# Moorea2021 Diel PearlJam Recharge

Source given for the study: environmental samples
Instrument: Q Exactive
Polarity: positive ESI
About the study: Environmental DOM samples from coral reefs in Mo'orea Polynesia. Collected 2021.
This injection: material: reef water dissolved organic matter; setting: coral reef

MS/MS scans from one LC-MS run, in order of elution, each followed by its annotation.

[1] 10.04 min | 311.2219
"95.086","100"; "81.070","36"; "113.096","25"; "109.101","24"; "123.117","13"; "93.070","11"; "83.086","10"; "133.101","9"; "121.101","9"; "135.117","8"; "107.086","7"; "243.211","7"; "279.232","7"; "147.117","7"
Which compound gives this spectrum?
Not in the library, but it fragments like 8-hydroxy-8-(3-octyloxiran-2-yl)octanoic acid (CCCCCCCCC1OC1C(O)CCCCCCC(=O)O) offset by -4.0313 = -H4. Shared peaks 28, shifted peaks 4. Formula C18H30O4, [M+H]+. The link is tentative.
Fragment ions: 81.070: C6H9+; 83.086: C6H11+; 93.070: C7H9+; 95.086: C7H11+; 107.086: C8H11+; 109.101: C8H13+; 121.101: C9H13+; 123.117: C9H15+; 133.101: C10H13+; 135.117: C10H15+; 147.117: C11H15+

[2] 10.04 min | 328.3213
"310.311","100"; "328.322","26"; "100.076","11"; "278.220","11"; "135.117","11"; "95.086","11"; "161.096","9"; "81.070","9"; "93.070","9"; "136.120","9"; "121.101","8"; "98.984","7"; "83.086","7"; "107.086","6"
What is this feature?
C20H42NO2+; most likely C20H41NO2 as [M+H]+. No structure assigned. (p = 0.84).
Fragment ions: 81.070: C6H9+; 83.086: C6H11+; 93.070: C7H9+; 95.086: C7H11+; 100.076: C5H10NO+; 107.086: C8H11+; 121.101: C9H13+; 135.117: C10H15+; 310.311: C20H40NO+ (loss of H2O); 328.322: C20H42NO2+ (precursor)

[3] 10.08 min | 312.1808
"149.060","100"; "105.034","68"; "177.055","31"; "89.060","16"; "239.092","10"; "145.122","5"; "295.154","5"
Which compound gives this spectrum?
The ion is C16H26NO5+. (p = 1.00).
Fragment ions: 89.060: C4H9O2+; 105.034: C7H5O+; 145.122: C8H17O2+; 149.060: C9H9O2+; 239.092: C12H15O5+ (loss of C4H11N); 295.154: C16H23O5+ (loss of NH3)

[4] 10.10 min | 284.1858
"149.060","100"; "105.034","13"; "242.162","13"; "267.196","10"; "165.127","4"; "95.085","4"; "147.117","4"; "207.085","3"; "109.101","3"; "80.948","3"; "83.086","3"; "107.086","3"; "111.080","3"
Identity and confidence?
C15H26NO4+; most likely C15H22O4 as [M+NH4]+. No structure assigned. (p = 0.97).
Fragment ions: 95.085: C7H11+; 105.034: C7H5O+; 149.060: C9H9O2+; 165.127: C11H17O+
Structure candidates for C15H22O4 [M+NH4]+, most likely first: 2-(2-butoxyethoxy)ethyl benzoate, CCCCOCCOCCOC(=O)c1ccccc1: 47%; other: 53%

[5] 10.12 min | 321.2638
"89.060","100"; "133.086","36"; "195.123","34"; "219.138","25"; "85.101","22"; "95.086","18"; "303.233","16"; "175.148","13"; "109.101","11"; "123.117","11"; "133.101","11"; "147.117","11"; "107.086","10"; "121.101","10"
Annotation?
C17H37O5+; most likely C17H36O5 as [M+H]+. No structure assigned. (p = 0.96).
Fragment ions: 85.101: C6H13+; 95.086: C7H11+; 107.086: C8H11+; 109.101: C8H13+; 121.101: C9H13+; 123.117: C9H15+; 133.101: C10H13+; 147.117: C11H15+; 175.148: C13H19+; 195.123: C8H19O5+
Structure candidates for C17H36O5 [M+H]+, most likely first: 2-[2-[2-(2-nonoxyethoxy)ethoxy]ethoxy]ethanol, CCCCCCCCCOCCOCCOCCOCCO: 19%; other: 81%

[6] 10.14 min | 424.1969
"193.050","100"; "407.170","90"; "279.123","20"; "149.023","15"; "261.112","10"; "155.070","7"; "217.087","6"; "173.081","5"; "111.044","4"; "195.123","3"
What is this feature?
C21H30NO8+; most likely C21H26O8 as [M+NH4]+. No structure assigned. Likely class: Carboxylic acids and derivatives. (p = 0.98).
Fragment ions: 111.044: C6H7O2+; 149.023: C8H5O3+; 155.070: C8H11O3+; 173.081: C8H13O4+; 193.050: C10H9O4+; 261.112: C15H17O4+; 279.123: C15H19O5+; 407.170: C21H27O8+ (loss of NH3)

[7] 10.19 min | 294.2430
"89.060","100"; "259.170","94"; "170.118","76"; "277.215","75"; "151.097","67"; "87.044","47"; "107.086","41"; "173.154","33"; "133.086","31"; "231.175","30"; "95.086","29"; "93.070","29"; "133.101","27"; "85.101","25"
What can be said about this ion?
The ion is C18H32NO2+. (p = 1.00).
Fragment ions: 85.101: C6H13+; 87.044: C4H7O2+; 93.070: C7H9+; 95.086: C7H11+; 107.086: C8H11+; 133.101: C10H13+; 170.118: C9H16NO2+; 173.154: C10H21O2+; 231.175: C16H23O+ (loss of C2H9NO)

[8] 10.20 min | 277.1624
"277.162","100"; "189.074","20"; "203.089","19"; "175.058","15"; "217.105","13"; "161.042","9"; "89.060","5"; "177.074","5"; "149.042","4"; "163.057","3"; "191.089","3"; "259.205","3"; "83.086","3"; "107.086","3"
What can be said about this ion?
The ion is C17H25OS+. (p = 0.91).
Fragment ions: 83.086: C6H11+; 107.086: C8H11+; 149.042: C9H9S+; 161.042: C10H9S+; 163.057: C10H11S+; 175.058: C11H11S+; 177.074: C11H13S+; 189.074: C12H13S+ (loss of C5H12O); 191.089: C12H15S+ (loss of C5H10O); 203.089: C13H15S+ (loss of C4H10O); 217.105: C14H17S+ (loss of C3H8O); 277.162: C17H25OS+ (precursor)

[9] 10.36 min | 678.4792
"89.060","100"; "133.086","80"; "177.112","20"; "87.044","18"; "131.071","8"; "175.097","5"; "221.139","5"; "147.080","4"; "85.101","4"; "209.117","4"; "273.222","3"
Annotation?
C35H68NO11+; most likely C35H64O11 as [M+NH4]+. No structure assigned. (p = 0.96).
Fragment ions: 85.101: C6H13+; 87.044: C4H7O2+; 89.060: C4H9O2+; 131.071: C6H11O3+; 133.086: C6H13O3+; 147.080: C10H11O+; 175.097: C8H15O4+; 177.112: C8H17O4+; 209.117: C12H17O3+; 221.139: C10H21O5+
Structure candidates for C35H64O11 [M+NH4]+, most likely first: CCCCCCCCCc1ccc(OCCOCCOCCOCCOCCOCCOCCOCCOCCOCCO)cc1: 49%; CCCCCCC(C)(C)c1ccc(OCCOCCOCCOCCOCCOCCOCCOCCOCCOCCO)cc1: 6%; CCCCCCCCCc1ccccc1OCCOCCOCCOCCOCCOCCOCCOCCOCCOCCO: 4%; CC(C)C(C)CC(C)(C)c1ccc(OCCOCCOCCOCCOCCOCCOCCOCCOCCOCCO)cc1: 4%; other: 37%

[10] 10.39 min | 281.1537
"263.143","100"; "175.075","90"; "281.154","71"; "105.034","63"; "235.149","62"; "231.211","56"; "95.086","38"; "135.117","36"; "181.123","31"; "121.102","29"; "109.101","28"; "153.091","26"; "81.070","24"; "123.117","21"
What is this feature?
The ion is C19H21O2+. (p = 0.99).
Fragment ions: 81.070: C6H9+; 95.086: C7H11+; 105.034: C7H5O+; 109.101: C8H13+; 121.102: C9H13+; 123.117: C9H15+; 135.117: C10H15+; 153.091: C9H13O2+; 175.075: C11H11O2+; 181.123: C11H17O2+; 235.149: C18H19+ (loss of CH2O2); 263.143: C19H19O+ (loss of H2O); 281.154: C19H21O2+ (precursor)

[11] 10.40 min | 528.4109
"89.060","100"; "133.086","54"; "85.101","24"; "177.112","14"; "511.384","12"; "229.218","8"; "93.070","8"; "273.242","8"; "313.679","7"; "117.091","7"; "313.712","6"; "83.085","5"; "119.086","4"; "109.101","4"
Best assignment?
C26H58NO9+; most likely C26H54O9 as [M+NH4]+. No structure assigned. Likely class: Organooxygen compounds. (p = 0.97).
Fragment ions: 83.085: C6H11+; 85.101: C6H13+; 89.060: C4H9O2+; 93.070: C7H9+; 109.101: C8H13+; 117.091: C6H13O2+; 119.086: C9H11+; 133.086: C6H13O3+; 177.112: C8H17O4+; 273.242: C16H33O3+; 511.384: C26H55O9+ (loss of NH3)
Structure candidates for C26H54O9 [M+NH4]+, most likely first: CCCCCCCCCCOCCOCCOCCOCCOCCOCCOCCOCCO: 46%; CC(C)CCCCCCCOCCOCCOCCOCCOCCOCCOCCOCCO: 5%; other: 49%

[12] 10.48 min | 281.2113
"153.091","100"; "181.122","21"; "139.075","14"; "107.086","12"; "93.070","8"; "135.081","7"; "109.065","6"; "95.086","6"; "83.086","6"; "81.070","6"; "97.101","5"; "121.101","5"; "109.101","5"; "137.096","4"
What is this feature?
The ion is C17H29O3+. (p = 0.99).
Fragment ions: 81.070: C6H9+; 83.086: C6H11+; 93.070: C7H9+; 95.086: C7H11+; 97.101: C7H13+; 107.086: C8H11+; 109.065: C7H9O+; 109.101: C8H13+; 121.101: C9H13+; 135.081: C9H11O+; 137.096: C9H13O+; 139.075: C8H11O2+; 153.091: C9H13O2+; 181.122: C11H17O2+

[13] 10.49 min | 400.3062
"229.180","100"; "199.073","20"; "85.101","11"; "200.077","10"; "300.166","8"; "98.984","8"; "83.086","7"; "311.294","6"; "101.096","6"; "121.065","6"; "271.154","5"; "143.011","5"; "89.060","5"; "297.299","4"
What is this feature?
C22H42NO5+; most likely C22H38O5 as [M+NH4]+. No structure assigned. (p = 0.95).
Fragment ions: 83.086: C6H11+; 85.101: C6H13+; 101.096: C6H13O+; 121.065: C8H9O+; 229.180: C13H25O3+; 271.154: C14H23O5+; 311.294: C20H39O2+ (loss of C2H3NO3)
Structure candidates for C22H38O5 [M+NH4]+, most likely first: Triton X-45(n=4), CC(C)(C)CC(C)(C)c1ccc(OCCOCCOCCOCCO)cc1: 11%; other: 89%

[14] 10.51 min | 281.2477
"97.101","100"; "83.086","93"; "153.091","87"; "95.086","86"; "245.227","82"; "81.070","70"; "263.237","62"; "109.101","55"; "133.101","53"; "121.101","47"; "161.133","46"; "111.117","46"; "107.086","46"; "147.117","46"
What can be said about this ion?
The ion is C18H33O2+. (p = 1.00).
Fragment ions: 81.070: C6H9+; 83.086: C6H11+; 95.086: C7H11+; 97.101: C7H13+; 107.086: C8H11+; 109.101: C8H13+; 111.117: C8H15+; 121.101: C9H13+; 133.101: C10H13+; 147.117: C11H15+; 153.091: C9H13O2+; 245.227: C18H29+ (loss of 2 H2O); 263.237: C18H31O+ (loss of H2O)

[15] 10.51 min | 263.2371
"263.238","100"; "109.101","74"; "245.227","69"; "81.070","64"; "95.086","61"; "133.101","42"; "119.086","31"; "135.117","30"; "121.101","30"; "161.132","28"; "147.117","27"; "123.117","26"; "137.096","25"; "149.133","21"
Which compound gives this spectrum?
The ion is C18H31O+. (p = 1.00).
Fragment ions: 81.070: C6H9+; 95.086: C7H11+; 109.101: C8H13+; 119.086: C9H11+; 121.101: C9H13+; 123.117: C9H15+; 133.101: C10H13+; 135.117: C10H15+; 137.096: C9H13O+; 147.117: C11H15+; 149.133: C11H17+; 161.132: C12H17+; 245.227: C18H29+ (loss of H2O); 263.238: C18H31O+ (precursor)

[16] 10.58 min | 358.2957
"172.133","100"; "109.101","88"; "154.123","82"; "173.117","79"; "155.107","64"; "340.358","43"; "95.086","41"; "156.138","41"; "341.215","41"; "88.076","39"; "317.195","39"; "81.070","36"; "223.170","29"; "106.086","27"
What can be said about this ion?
The ion is C20H40NO4+. (p = 0.93).
Fragment ions: 81.070: C6H9+; 88.076: C4H10NO+; 95.086: C7H11+; 106.086: C4H12NO2+; 109.101: C8H13+; 154.123: C9H16NO+; 155.107: C9H15O2+; 156.138: C9H18NO+; 172.133: C9H18NO2+; 173.117: C9H17O3+

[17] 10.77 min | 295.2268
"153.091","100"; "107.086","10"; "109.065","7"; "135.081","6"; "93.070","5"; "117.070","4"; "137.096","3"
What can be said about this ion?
The ion is C18H31O3+. (p = 0.99).
Fragment ions: 93.070: C7H9+; 107.086: C8H11+; 109.065: C7H9O+; 135.081: C9H11O+; 153.091: C9H13O2+

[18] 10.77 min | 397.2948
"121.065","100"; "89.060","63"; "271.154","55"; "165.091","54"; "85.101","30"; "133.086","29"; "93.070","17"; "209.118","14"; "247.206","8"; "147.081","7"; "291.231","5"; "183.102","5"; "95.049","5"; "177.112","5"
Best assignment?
The ion is C23H41O5+. (p = 1.00).
Fragment ions: 85.101: C6H13+; 93.070: C7H9+; 95.049: C6H7O+; 121.065: C8H9O+; 147.081: C10H11O+; 165.091: C10H13O2+; 183.102: C10H15O3+; 209.118: C12H17O3+; 247.206: C17H27O+; 271.154: C14H23O5+; 291.231: C19H31O2+

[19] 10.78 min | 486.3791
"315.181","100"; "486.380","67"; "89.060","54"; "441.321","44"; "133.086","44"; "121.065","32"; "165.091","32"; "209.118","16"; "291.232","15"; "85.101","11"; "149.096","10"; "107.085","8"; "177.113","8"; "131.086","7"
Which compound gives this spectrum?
C27H52NO6+; most likely C27H48O6 as [M+NH4]+. No structure assigned. (p = 0.92).
Fragment ions: 85.101: C6H13+; 107.085: C8H11+; 121.065: C8H9O+; 131.086: C10H11+; 149.096: C10H13O+; 165.091: C10H13O2+; 209.118: C12H17O3+; 315.181: C16H27O6+; 441.321: C25H45O6+ (loss of C2H7N); 486.380: C27H52NO6+ (precursor)

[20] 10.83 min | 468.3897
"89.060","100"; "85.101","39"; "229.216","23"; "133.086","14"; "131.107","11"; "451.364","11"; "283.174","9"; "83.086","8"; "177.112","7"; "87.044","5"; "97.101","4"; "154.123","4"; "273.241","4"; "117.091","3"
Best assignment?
C24H54NO7+; most likely C24H50O7 as [M+NH4]+. No structure assigned. Likely class: Organooxygen compounds. (p = 0.98).
Fragment ions: 83.086: C6H11+; 85.101: C6H13+; 87.044: C4H7O2+; 97.101: C7H13+; 131.107: C7H15O2+; 229.216: C14H29O2+; 451.364: C24H51O7+ (loss of NH3)

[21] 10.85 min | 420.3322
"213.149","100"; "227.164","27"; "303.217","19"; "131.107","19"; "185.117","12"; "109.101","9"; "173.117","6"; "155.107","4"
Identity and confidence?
C22H46NO6+; most likely C22H42O6 as [M+NH4]+. No structure assigned. Likely class: Fatty Acyls. (p = 0.87).
Fragment ions: 109.101: C8H13+; 131.107: C7H15O2+; 173.117: C9H17O3+; 185.117: C10H17O3+; 213.149: C12H21O3+; 227.164: C13H23O3+; 303.217: C16H31O5+

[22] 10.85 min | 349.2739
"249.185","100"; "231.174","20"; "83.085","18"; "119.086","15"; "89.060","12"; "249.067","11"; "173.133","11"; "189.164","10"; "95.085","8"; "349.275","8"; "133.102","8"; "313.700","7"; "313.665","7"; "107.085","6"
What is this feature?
The ion is C22H37O3+. (p = 1.00).
Fragment ions: 83.085: C6H11+; 95.085: C7H11+; 107.085: C8H11+; 119.086: C9H11+; 133.102: C10H13+; 173.133: C13H17+; 189.164: C14H21+; 231.174: C16H23O+; 249.185: C16H25O2+; 349.275: C22H37O3+ (precursor)

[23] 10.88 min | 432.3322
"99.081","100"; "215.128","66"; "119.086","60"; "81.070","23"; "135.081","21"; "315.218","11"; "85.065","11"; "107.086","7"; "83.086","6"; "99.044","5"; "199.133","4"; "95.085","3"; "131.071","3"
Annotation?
The ion is C23H46NO6+. Another ion of the same compound would help confirm this. (p = 0.92).
Fragment ions: 81.070: C6H9+; 83.086: C6H11+; 85.065: C5H9O+; 99.044: C5H7O2+; 99.081: C6H11O+; 107.086: C8H11+; 119.086: C9H11+; 135.081: C9H11O+; 199.133: C11H19O3+; 215.128: C11H19O4+; 315.218: C17H31O5+

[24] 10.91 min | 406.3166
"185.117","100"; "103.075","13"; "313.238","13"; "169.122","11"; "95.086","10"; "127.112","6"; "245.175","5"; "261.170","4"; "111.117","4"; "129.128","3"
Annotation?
C21H44NO6+; most likely C21H40O6 as [M+NH4]+. No structure assigned. (p = 0.96).
Fragment ions: 95.086: C7H11+; 103.075: C5H11O2+; 127.112: C8H15O+; 169.122: C10H17O2+; 185.117: C10H17O3+; 245.175: C13H25O4+; 313.238: C18H33O4+ (loss of C3H11NO2)

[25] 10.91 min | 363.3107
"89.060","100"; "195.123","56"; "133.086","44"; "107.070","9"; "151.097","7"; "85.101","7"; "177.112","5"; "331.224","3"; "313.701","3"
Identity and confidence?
C20H43O5+; most likely C20H42O5 as [M+H]+. No structure assigned. Likely class: Organooxygen compounds. (p = 0.97).
Fragment ions: 85.101: C6H13+; 107.070: C4H11O3+; 151.097: C6H15O4+; 195.123: C8H19O5+
Structure candidates for C20H42O5 [M+H]+, most likely first: 3,6,9,12-Tetraoxatetracosan-1-ol, CCCCCCCCCCCCOCCOCCOCCOCCO: 30%; 2-[2-[2-(2-dodecan-2-yloxyethoxy)ethoxy]ethoxy]ethanol, CCCCCCCCCCC(C)OCCOCCOCCOCCO: 8%; other: 62%

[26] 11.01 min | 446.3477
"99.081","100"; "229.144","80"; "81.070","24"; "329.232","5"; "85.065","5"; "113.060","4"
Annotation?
The ion is C24H48NO6+. (p = 0.96).
Fragment ions: 81.070: C6H9+; 85.065: C5H9O+; 99.081: C6H11O+; 113.060: C6H9O2+; 229.144: C12H21O4+; 329.232: C18H33O5+

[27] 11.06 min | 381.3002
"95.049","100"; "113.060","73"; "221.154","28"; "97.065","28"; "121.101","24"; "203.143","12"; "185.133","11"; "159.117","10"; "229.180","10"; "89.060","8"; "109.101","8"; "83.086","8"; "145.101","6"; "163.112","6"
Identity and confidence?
Ion formula probably C23H41O4+. (p = 0.88).
Fragment ions: 83.086: C6H11+; 95.049: C6H7O+; 97.065: C6H9O+; 109.101: C8H13+; 113.060: C6H9O2+; 121.101: C9H13+; 145.101: C11H13+; 159.117: C12H15+; 163.112: C11H15O+; 185.133: C14H17+; 203.143: C14H19O+; 221.154: C14H21O2+; 229.180: C13H25O3+

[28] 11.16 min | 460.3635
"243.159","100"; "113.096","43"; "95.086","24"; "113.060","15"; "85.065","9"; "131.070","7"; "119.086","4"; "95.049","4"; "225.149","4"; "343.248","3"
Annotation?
The ion is C25H50NO6+. (p = 0.91).
Fragment ions: 85.065: C5H9O+; 95.086: C7H11+; 113.060: C6H9O2+; 113.096: C7H13O+; 119.086: C9H11+; 131.070: C6H11O3+; 243.159: C13H23O4+

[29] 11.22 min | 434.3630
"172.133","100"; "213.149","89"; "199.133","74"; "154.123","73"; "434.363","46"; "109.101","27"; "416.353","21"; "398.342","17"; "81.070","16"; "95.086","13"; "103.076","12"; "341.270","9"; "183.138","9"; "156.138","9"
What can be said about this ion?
C27H48NO3+; most likely C27H47NO3 as [M+H]+. No structure assigned. (p = 0.71).
Fragment ions: 81.070: C6H9+; 95.086: C7H11+; 103.076: C5H11O2+; 109.101: C8H13+; 154.123: C9H16NO+; 156.138: C9H18NO+; 172.133: C9H18NO2+; 183.138: C11H19O2+; 199.133: C11H19O3+; 213.149: C12H21O3+; 398.342: C27H44NO+ (loss of 2 H2O); 416.353: C27H46NO2+ (loss of H2O); 434.363: C27H48NO3+ (precursor)

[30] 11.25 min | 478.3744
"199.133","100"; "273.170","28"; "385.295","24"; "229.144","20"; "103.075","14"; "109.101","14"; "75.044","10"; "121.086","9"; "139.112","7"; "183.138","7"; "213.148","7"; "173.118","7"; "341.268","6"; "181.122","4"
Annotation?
C25H52NO7+; most likely C25H48O7 as [M+NH4]+. No structure assigned. (p = 0.93).
Fragment ions: 75.044: C3H7O2+; 103.075: C5H11O2+; 109.101: C8H13+; 121.086: C5H13O3+; 139.112: C9H15O+; 173.118: C9H17O3+; 181.122: C11H17O2+; 183.138: C11H19O2+; 199.133: C11H19O3+; 213.148: C12H21O3+; 229.144: C12H21O4+; 385.295: C22H41O5+ (loss of C3H11NO2)
